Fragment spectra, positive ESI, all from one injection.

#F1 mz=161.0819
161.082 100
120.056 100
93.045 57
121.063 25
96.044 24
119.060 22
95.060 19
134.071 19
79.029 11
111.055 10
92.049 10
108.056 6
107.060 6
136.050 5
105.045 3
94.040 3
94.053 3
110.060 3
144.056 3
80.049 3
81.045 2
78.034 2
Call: Composition C8H9N4+; not identified further. Estimated probability 1.00. Retention time: 0.2 min.
Annotated peaks: 79.029 = C4H3N2+ loss of C4H6N2; 92.049 = C6H6N+ loss of C2H3N3; 93.045 = C5H5N2+ loss of C3H4N2; 95.060 = C5H7N2+ loss of C3H2N2; 107.060 = C6H7N2+ loss of C2H2N2; 108.056 = C5H6N3+ loss of C3H3N; 119.060 = C7H7N2+ loss of CH2N2; 120.056 = C6H6N3+ loss of C2H3N; 121.063 = C6H7N3+•; 134.071 = C7H8N3+ loss of HCN; 161.082 = precursor

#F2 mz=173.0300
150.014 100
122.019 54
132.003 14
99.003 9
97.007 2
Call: Unknown. Retention time: 0.6 min.

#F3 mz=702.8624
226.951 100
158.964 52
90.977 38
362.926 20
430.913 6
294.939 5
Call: Unknown. Retention time: 0.6 min.

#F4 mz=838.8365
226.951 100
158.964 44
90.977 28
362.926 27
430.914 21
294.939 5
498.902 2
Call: Not annotated. Retention time: 0.7 min.

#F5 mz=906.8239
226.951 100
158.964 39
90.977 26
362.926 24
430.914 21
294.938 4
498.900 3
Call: No annotation. Retention time: 0.7 min.

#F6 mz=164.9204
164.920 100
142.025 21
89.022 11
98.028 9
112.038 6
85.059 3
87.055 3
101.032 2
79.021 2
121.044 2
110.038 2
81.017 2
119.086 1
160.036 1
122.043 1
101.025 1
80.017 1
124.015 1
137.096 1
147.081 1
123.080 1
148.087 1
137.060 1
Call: Unknown. Retention time: 0.7 min.

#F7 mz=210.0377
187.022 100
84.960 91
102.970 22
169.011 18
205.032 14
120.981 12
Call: Not annotated. Retention time: 0.7 min.

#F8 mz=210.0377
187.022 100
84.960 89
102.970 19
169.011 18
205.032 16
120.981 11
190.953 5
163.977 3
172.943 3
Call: No annotation. Retention time: 0.8 min.

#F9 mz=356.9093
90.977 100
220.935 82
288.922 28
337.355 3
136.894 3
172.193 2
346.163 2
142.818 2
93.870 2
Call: Unassigned. Retention time: 1.0 min.

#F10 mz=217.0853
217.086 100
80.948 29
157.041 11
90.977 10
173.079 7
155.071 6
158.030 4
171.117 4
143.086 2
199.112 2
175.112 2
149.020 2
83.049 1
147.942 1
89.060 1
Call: Unassigned. Retention time: 1.1 min.

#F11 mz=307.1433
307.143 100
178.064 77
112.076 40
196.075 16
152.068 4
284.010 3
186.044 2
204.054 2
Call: No annotation. Retention time: 1.1 min.

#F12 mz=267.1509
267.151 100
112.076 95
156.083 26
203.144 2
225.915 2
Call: Unassigned. Retention time: 1.1 min.

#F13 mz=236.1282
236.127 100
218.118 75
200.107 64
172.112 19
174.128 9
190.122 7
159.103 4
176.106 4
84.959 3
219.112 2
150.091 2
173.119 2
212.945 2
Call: Likely formula C13H17NO3 ([M+H]+, ion C13H18NO3+). Estimated probability 0.91. Retention time: 2.3 min.
Chance of each structure for C13H17NO3 [M+H]+: Virosine B, O=C1C=C2CC3C(O)CC2(O1)C1CCCCN31 (0.08); O=C1C=C2CC(O)C3CC2(O1)C1CCCCN31 (0.04); something else (0.88)
Annotated peaks: 172.112 = C12H14N+ loss of CH2O2 + H2O; 174.128 = C12H16N+ loss of CH2O3; 176.106 = C11H14NO+ loss of C2H4O2; 190.122 = C12H16NO+ loss of CH2O2; 200.107 = C13H14NO+ loss of 2 H2O; 218.118 = C13H16NO2+ loss of H2O; 236.127 = precursor

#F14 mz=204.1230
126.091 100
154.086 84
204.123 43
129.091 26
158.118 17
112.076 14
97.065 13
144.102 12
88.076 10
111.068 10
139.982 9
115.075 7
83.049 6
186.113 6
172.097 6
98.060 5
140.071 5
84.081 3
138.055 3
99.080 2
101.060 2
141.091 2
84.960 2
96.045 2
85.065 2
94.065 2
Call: Composition C9H18NO4+; not identified further. Estimated probability 1.00. Retention time: 2.3 min.
Annotated peaks: 83.049 = C5H7O+ loss of C4H11NO3; 88.076 = C4H10NO+ loss of C5H8O3; 97.065 = C6H9O+ loss of C3H9NO3; 98.060 = C5H8NO+ loss of C4H10O3; 112.076 = C6H10NO+ loss of C3H8O3; 115.075 = C6H11O2+ loss of C3H7NO2; 126.091 = C7H12NO+ loss of C2H6O3; 129.091 = C7H13O2+ loss of C2H5NO2; 140.071 = C7H10NO2+ loss of C2H8O2; 144.102 = C7H14NO2+ loss of C2H4O2; 154.086 = C8H12NO2+ loss of CH6O2; 158.118 = C8H16NO2+ loss of CH2O2; 172.097 = C8H14NO3+ loss of CH4O; 186.113 = C9H16NO3+ loss of H2O; 204.123 = precursor

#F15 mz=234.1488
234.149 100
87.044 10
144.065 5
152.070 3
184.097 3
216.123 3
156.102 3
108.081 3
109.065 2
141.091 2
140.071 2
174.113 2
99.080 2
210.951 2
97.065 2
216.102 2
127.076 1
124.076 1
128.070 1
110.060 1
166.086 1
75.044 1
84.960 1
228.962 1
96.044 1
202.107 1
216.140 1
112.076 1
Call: Composition C14H20NO2+; not identified further. Estimated probability 0.98. Retention time: 2.5 min.
Annotated peaks: 75.044 = C3H7O2+ loss of C11H13N; 87.044 = C4H7O2+ loss of C10H13N; 96.044 = C5H6NO+ loss of C9H14O; 97.065 = C6H9O+ loss of C8H11NO; 99.080 = C6H11O+ loss of C8H9NO; 108.081 = C7H10N+ loss of C7H10O2; 109.065 = C7H9O+ loss of C7H11NO; 110.060 = C6H8NO+ loss of C8H12O; 112.076 = C6H10NO+ loss of C8H10O; 124.076 = C7H10NO+ loss of C7H10O; 127.076 = C7H11O2+ loss of C7H9N; 128.070 = C6H10NO2+ loss of C8H10; 140.071 = C7H10NO2+ loss of C7H10; 141.091 = C8H13O2+ loss of C6H7N; 152.070 = C8H10NO2+ loss of C6H10; 156.102 = C8H14NO2+ loss of C6H6; 166.086 = C9H12NO2+ loss of C5H8; 234.149 = precursor

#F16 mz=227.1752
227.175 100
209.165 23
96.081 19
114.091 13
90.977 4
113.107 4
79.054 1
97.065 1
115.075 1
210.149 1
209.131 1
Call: Composition C12H23N2O2+; not identified further. Estimated probability 0.99. Retention time: 2.5 min.
Annotated peaks: 79.054 = C6H7+ loss of C6H16N2O2; 96.081 = C6H10N+ loss of C6H13NO2; 113.107 = C6H13N2+ loss of C6H10O2; 114.091 = C6H12NO+ loss of C6H11NO; 209.165 = C12H21N2O+ loss of H2O; 227.175 = precursor

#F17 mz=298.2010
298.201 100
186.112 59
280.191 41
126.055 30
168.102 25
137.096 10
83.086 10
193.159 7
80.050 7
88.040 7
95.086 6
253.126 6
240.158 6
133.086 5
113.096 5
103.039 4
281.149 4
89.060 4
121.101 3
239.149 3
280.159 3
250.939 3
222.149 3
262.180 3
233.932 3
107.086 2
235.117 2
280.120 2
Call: Composition C16H28NO4+; not identified further. Estimated probability 0.99. Retention time: 2.5 min.
Annotated peaks: 80.050 = C5H6N+; 83.086 = C6H11+; 88.040 = C3H6NO2+; 95.086 = C7H11+; 103.039 = C4H7O3+ loss of C12H21NO; 107.086 = C8H11+ loss of C8H17NO4; 113.096 = C7H13O+ loss of C9H15NO3; 121.101 = C9H13+ loss of C7H15NO4; 126.055 = C6H8NO2+ loss of C10H20O2; 137.096 = C9H13O+ loss of C7H15NO3; 168.102 = C9H14NO2+ loss of C7H14O2; 186.112 = C9H16NO3+ loss of C7H12O; 193.159 = C13H21O+ loss of C3H7NO3; 222.149 = C13H20NO2+ loss of C3H8O2; 240.158 = C13H22NO3+ loss of C3H6O; 262.180 = C16H24NO2+ loss of 2 H2O; 280.191 = C16H26NO3+ loss of H2O; 298.201 = precursor

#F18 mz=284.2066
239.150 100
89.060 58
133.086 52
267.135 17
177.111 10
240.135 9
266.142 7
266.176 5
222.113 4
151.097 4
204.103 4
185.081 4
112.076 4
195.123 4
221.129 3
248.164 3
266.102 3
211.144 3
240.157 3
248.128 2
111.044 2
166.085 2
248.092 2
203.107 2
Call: Likely formula C12H26O6 ([M+NH4]+, ion C12H30NO6+). Likely class: Organooxygen compounds. Estimated probability 0.90. Retention time: 2.5 min.
Chance of each structure for C12H26O6 [M+NH4]+: 3,6,9,12,15-Pentaoxaheptadecan-1-ol, CCOCCOCCOCCOCCOCCO (0.41); something else (0.59)
Annotated peaks: 89.060 = C4H9O2+ loss of C8H21NO4; 133.086 = C6H13O3+ loss of C6H17NO3; 151.097 = C6H15O4+ loss of C6H15NO2; 195.123 = C8H19O5+ loss of C4H11NO; 239.150 = C10H23O6+ loss of C2H7N

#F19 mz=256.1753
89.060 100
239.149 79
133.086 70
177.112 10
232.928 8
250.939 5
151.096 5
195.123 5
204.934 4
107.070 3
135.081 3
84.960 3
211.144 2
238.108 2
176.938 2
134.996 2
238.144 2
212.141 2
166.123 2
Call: pentaethylene glycol, OCCOCCOCCOCCOCCO; C10H22O6, [M+NH4]+. No standard was run. Estimated probability 0.90. Retention time: 2.5 min.
Chance of each structure for C10H22O6 [M+NH4]+: pentaethylene glycol, OCCOCCOCCOCCOCCO (0.90); something else (0.10)
Annotated peaks: 89.060 = C4H9O2+ (piece *CCOCCO); 133.086 = C6H13O3+ (piece *CCOCCOCCO); 151.096 = C6H15O4+ (piece *OCCOCCOCCO); 177.112 = C8H17O4+ (piece *CCOCCOCCOCCO); 195.123 = C8H19O5+ (piece *OCCOCCOCCOCCO); 239.149 = C10H23O6+ loss of NH3

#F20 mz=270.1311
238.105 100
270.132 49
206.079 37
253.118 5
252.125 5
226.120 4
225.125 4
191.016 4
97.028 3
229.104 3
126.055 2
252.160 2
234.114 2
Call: Composition C11H21NNaO5+; not identified further. This ion alone may not settle the call. Estimated probability 0.90. Retention time: 2.7 min.
Annotated peaks: 238.105 = C10H17NNaO4+ loss of CH4O; 270.132 = precursor

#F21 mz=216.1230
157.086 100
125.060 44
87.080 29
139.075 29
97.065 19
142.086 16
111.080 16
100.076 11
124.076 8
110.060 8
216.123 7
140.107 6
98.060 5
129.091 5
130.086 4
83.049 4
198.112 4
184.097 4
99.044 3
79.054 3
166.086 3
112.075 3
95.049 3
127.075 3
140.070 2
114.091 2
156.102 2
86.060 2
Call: Composition C10H18NO4+; not identified further. Estimated probability 1.00. Retention time: 2.7 min.
Annotated peaks: 87.080 = C5H11O+ loss of C5H7NO3; 97.065 = C6H9O+ loss of C4H9NO3; 98.060 = C5H8NO+ loss of C5H10O3; 100.076 = C5H10NO+ loss of C5H8O3; 110.060 = C6H8NO+ loss of C4H10O3; 111.080 = C7H11O+ loss of C3H7NO3; 124.076 = C7H10NO+ loss of C3H8O3; 125.060 = C7H9O2+ loss of C3H9NO2; 129.091 = C7H13O2+ loss of C3H5NO2; 130.086 = C6H12NO2+ loss of C4H6O2; 139.075 = C8H11O2+ loss of C2H7NO2; 140.107 = C8H14NO+ loss of C2H4O3; 142.086 = C7H12NO2+ loss of C3H6O2; 157.086 = C8H13O3+ loss of C2H5NO; 216.123 = precursor

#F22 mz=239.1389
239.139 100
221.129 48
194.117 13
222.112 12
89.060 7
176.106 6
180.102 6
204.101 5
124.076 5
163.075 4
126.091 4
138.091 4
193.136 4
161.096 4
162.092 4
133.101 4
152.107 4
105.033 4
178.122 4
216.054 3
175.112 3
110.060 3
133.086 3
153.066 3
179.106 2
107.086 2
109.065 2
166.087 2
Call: Composition C12H19N2O3+; not identified further. Estimated probability 0.99. Retention time: 2.7 min.
Annotated peaks: 105.033 = C7H5O+ loss of C5H14N2O2; 107.086 = C8H11+ loss of C4H8N2O3; 109.065 = C7H9O+ loss of C5H10N2O2; 110.060 = C6H8NO+ loss of C6H11NO2; 124.076 = C7H10NO+ loss of C5H9NO2; 126.091 = C7H12NO+ loss of C5H7NO2; 133.101 = C10H13+ loss of C2H6N2O3; 138.091 = C8H12NO+ loss of C4H7NO2; 152.107 = C9H14NO+ loss of C3H5NO2; 153.066 = C7H9N2O2+ loss of C5H10O; 161.096 = C11H13O+ loss of CH6N2O2; 162.092 = C10H12NO+ loss of C2H7NO2; 163.075 = C10H11O2+ loss of C2H8N2O; 166.087 = C9H12NO2+ loss of C3H7NO; 176.106 = C11H14NO+ loss of CH5NO2; 178.122 = C11H16NO+ loss of CH3NO2; 179.106 = C11H15O2+ loss of CH4N2O; 180.102 = C10H14NO2+ loss of C2H5NO; 194.117 = C11H16NO2+ loss of CH3NO; 204.101 = C12H14NO2+ loss of H2O + NH3; 221.129 = C12H17N2O2+ loss of H2O; 222.112 = C12H16NO3+ loss of NH3; 239.139 = precursor

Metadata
Source given for the study: environmental samples
Mass spectrometer: Q Exactive
Preparation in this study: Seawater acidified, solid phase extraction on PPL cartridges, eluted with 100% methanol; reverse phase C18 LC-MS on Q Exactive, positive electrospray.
Sample: method: C18 reverse phase, Q Exactive, positive ESI; extract: solid phase extraction (PPL), methanol; material: dissolved organic matter from seawater (PPL extract)
Data set: Lab ETNP 2017 and 2018
Tags: DOM, marine metabolomes
